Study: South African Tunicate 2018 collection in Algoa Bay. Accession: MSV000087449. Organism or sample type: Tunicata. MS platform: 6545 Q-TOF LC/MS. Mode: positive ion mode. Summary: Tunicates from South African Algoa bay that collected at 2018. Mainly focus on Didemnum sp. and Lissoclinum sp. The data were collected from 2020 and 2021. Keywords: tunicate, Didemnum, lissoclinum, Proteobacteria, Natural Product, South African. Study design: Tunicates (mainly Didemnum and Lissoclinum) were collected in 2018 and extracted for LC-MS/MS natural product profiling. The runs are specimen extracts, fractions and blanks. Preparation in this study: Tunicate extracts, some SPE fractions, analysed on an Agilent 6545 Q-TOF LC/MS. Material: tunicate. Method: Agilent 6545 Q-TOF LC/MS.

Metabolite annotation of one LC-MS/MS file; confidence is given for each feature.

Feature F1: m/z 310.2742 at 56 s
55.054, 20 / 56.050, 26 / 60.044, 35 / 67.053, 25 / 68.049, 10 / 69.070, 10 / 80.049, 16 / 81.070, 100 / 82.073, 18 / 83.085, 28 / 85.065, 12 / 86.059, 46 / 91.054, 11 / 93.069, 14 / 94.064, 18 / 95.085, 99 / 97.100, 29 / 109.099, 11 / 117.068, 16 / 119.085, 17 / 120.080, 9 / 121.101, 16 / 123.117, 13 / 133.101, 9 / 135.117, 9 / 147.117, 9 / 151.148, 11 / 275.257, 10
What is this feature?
Composition C19H36NO2+; not identified further.
Peak assignments: 55.054: C4H7+; 56.050: C3H6N+; 60.044: C2H6NO+; 67.053: C5H7+; 68.049: C4H6N+; 69.070: C5H9+; 80.049: C5H6N+; 81.070: C6H9+; 83.085: C6H11+; 85.065: C5H9O+; 91.054: C7H7+; 93.069: C7H9+; 95.085: C7H11+; 119.085: C9H11+; 120.080: C8H10N+; 121.101: C9H13+; 123.117: C9H15+; 133.101: C10H13+; 135.117: C10H15+; 147.117: C11H15+; 151.148: C11H19+

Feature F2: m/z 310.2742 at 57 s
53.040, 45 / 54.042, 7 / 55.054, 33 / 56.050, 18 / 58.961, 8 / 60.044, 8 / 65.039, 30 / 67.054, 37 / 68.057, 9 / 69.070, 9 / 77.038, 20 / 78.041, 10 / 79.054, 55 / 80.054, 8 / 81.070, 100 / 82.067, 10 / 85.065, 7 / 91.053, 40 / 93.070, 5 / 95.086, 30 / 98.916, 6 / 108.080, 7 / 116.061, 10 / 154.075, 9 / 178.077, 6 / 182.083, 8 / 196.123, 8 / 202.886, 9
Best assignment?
Composition C19H36NO2+; not identified further.
Peak assignments: 53.040: C4H5+; 55.054: C4H7+; 56.050: C3H6N+; 60.044: C2H6NO+; 65.039: C5H5+; 67.054: C5H7+; 69.070: C5H9+; 77.038: C6H5+; 79.054: C6H7+; 81.070: C6H9+; 85.065: C5H9O+; 91.053: C7H7+; 93.070: C7H9+; 95.086: C7H11+; 108.080: C7H10N+

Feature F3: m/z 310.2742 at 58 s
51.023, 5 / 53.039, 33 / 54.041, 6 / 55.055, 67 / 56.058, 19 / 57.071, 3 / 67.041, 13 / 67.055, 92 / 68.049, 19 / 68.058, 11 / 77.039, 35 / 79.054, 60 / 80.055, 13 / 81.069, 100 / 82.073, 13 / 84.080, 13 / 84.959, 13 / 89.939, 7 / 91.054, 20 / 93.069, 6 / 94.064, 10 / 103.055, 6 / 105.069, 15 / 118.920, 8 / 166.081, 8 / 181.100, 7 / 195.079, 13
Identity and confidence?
Composition C19H36NO2+; not identified further.
Peak assignments: 51.023: C4H3+; 53.039: C4H5+; 55.055: C4H7+; 67.055: C5H7+; 68.049: C4H6N+; 77.039: C6H5+; 79.054: C6H7+; 81.069: C6H9+; 84.080: C5H10N+; 91.054: C7H7+; 94.064: C6H8N+; 105.069: C8H9+

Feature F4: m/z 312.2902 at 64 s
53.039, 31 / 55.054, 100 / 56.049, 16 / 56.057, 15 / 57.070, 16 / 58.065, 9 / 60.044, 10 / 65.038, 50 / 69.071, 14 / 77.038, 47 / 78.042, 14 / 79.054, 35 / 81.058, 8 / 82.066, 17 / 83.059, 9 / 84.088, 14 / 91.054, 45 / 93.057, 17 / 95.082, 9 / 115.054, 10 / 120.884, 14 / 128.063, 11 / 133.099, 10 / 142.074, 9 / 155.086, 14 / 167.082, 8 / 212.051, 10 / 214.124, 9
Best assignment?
Composition C19H38NO2+; not identified further.
Peak assignments: 53.039: C4H5+; 55.054: C4H7+; 57.070: C4H9+; 65.038: C5H5+; 77.038: C6H5+; 79.054: C6H7+; 91.054: C7H7+

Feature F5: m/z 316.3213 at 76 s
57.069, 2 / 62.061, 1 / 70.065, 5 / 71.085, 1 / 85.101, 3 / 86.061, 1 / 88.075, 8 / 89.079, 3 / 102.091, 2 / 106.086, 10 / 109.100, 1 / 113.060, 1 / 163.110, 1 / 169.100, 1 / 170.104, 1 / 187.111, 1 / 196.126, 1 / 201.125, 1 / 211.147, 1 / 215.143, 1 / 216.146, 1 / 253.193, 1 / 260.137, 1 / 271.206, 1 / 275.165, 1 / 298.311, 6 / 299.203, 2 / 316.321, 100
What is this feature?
Ion C19H42NO2+, likely [M+H]+ of C19H41NO2; structure open.
Peak assignments: 57.069: C4H9+; 70.065: C4H8N+; 71.085: C5H11+; 85.101: C6H13+; 86.061: C4H8NO+; 88.075: C4H10NO+; 102.091: C5H12NO+; 106.086: C4H12NO2+; 109.100: C8H13+; 298.311: C19H40NO+; 316.321: C19H42NO2+ (precursor)
Chance of each structure: 0.38 2-[2-hydroxyethyl(pentadecyl)amino]ethanol, CCCCCCCCCCCCCCCN(CCO)CCO as [M+H]+; 0.09 FA 19:0, CCCCCCCCCCCCCCCCCCC(=O)O as [M+NH4]+; 0.07 Methyl stearate, CCCCCCCCCCCCCCCCCC(=O)OC as [M+NH4]+; 0.46 other

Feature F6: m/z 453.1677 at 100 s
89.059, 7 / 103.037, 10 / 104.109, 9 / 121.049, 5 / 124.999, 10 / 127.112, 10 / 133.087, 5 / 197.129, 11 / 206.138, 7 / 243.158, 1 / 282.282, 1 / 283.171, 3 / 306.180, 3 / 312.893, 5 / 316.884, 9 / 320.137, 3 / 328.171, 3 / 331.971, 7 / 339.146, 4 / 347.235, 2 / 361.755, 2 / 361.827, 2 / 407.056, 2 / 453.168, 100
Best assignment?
Unknown.

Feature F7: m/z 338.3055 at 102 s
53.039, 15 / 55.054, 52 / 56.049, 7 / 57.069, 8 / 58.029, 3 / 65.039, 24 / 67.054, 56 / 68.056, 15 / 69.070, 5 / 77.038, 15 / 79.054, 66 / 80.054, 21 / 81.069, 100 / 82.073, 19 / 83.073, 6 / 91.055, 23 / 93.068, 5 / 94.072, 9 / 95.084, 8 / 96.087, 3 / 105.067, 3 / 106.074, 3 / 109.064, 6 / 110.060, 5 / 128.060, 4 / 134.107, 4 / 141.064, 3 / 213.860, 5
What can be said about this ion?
Composition C21H40NO2+; not identified further.
Peak assignments: 53.039: C4H5+; 55.054: C4H7+; 56.049: C3H6N+; 65.039: C5H5+; 67.054: C5H7+; 69.070: C5H9+; 77.038: C6H5+; 79.054: C6H7+; 81.069: C6H9+; 91.055: C7H7+; 109.064: C7H9O+; 110.060: C6H8NO+

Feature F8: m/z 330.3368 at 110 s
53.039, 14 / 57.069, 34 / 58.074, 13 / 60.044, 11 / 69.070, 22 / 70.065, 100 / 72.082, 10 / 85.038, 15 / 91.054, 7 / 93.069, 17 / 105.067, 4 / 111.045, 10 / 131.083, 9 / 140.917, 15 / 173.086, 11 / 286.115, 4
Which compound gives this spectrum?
Composition C20H44NO2+; not identified further. Class: Fatty Acyls.
Peak assignments: 53.039: C4H5+; 57.069: C4H9+; 69.070: C5H9+; 93.069: C7H9+

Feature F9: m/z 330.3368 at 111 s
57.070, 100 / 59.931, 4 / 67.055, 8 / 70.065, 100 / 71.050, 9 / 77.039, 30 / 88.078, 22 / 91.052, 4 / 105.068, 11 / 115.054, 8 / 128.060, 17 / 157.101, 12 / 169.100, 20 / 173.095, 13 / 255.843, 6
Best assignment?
Composition C20H44NO2+; not identified further. Class: Fatty Acyls.
Peak assignments: 57.070: C4H9+; 67.055: C5H7+; 71.050: C4H7O+

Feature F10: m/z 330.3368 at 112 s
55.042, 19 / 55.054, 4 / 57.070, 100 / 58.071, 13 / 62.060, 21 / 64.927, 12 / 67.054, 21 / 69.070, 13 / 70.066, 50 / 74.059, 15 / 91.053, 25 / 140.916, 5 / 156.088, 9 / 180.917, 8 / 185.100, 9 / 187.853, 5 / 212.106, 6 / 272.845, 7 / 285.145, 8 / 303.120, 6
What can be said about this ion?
Composition C20H44NO2+; not identified further. Class: Fatty Acyls.
Peak assignments: 57.070: C4H9+; 67.054: C5H7+; 69.070: C5H9+

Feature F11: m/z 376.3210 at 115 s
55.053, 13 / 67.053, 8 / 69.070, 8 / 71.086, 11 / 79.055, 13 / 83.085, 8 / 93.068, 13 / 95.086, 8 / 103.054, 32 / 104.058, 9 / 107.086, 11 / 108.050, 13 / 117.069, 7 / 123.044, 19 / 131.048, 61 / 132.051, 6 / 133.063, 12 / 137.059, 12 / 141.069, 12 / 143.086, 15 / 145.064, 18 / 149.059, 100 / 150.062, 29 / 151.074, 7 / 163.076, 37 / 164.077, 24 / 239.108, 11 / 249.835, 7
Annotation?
Composition C24H42NO2+; not identified further.
Peak assignments: 55.053: C4H7+; 69.070: C5H9+; 71.086: C5H11+; 79.055: C6H7+; 83.085: C6H11+; 95.086: C7H11+; 103.054: C8H7+; 107.086: C8H11+; 117.069: C9H9+; 123.044: C7H7O2+; 131.048: C9H7O+; 137.059: C8H9O2+; 141.069: C11H9+; 143.086: C11H11+; 145.064: C10H9O+; 149.059: C9H9O2+; 163.076: C10H11O2+

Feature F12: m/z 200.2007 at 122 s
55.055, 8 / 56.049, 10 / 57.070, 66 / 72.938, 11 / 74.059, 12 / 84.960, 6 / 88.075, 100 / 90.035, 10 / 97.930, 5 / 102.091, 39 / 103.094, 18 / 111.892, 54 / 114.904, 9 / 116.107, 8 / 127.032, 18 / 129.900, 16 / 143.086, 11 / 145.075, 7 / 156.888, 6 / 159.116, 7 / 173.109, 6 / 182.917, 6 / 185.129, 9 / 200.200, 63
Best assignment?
Ion C12H26NO+, likely [M+H]+ of C12H25NO; structure open.
Peak assignments: 55.055: C4H7+; 56.049: C3H6N+; 57.070: C4H9+; 74.059: C3H8NO+; 88.075: C4H10NO+; 102.091: C5H12NO+; 116.107: C6H14NO+; 200.200: C12H26NO+ (precursor)
Chance of each structure for C12H25NO [M+H]+: 0.38 Dodecanamide, CCCCCCCCCCCC(N)=O; 0.62 other
